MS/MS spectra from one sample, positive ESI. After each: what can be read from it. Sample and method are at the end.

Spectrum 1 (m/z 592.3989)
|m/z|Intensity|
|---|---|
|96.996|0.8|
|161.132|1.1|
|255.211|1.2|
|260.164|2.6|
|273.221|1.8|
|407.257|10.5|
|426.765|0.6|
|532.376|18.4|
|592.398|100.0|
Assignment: Not annotated. Elutes at 10.9 min.

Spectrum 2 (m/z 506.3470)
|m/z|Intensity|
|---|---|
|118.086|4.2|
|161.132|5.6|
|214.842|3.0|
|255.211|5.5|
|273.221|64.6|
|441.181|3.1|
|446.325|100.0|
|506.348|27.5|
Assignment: Ion formula probably C29H48NO6+. Elutes at 11.1 min.
Fragment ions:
- 118.086 C5H12NO2+
- 161.132 C12H17+
- 255.211 C19H27+
- 273.221 C19H29O+
- 446.325 C27H44NO4+
- 506.348 C29H48NO6+ (precursor)

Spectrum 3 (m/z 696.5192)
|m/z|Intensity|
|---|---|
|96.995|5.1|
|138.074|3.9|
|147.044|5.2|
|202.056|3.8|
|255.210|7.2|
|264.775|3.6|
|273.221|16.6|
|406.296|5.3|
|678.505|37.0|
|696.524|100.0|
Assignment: Unknown. Elutes at 11.4 min.

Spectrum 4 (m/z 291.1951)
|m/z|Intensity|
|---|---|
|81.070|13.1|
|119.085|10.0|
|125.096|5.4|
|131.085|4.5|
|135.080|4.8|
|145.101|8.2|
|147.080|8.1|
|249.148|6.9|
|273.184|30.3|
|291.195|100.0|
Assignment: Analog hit: FA 18:2;O3 | [M+H-2H2O]+ | delta -2.0157 | -H2. (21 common, 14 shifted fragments) That gives C18H27O3+. The link is tentative. Elutes at 11.5 min.
Fragment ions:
- 81.070 C6H9+
- 119.085 C9H11+
- 125.096 C8H13O+
- 131.085 C10H11+
- 135.080 C9H11O+
- 145.101 C11H13+
- 147.080 C10H11O+
- 273.184 C18H25O2+
- 291.195 C18H27O3+ (precursor)

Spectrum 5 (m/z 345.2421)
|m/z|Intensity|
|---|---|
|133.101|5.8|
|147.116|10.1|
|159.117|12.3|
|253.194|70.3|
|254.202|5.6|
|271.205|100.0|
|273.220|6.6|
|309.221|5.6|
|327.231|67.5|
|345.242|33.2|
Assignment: The ion is C22H33O3+. Elutes at 11.6 min.
Fragment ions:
- 133.101 C10H13+
- 147.116 C11H15+
- 159.117 C12H15+
- 253.194 C19H25+
- 271.205 C19H27O+
- 273.220 C19H29O+
- 309.221 C22H29O+
- 327.231 C22H31O2+
- 345.242 C22H33O3+ (precursor)

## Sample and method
Sample origin: Solanum pseudoquina
Instrument: Q Exactive Plus
Preparation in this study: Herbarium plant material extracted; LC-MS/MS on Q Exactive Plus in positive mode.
Study design: Herbarium leaf specimens from 15 Solanum species were profiled by untargeted LC-MS/MS. The design is a survey of species chemistry, with no treatment groups.
Method: positive mode, Q Exactive Plus
Material: herbarium plant specimen
Title: RFA Herbarium Solanum samples 2018
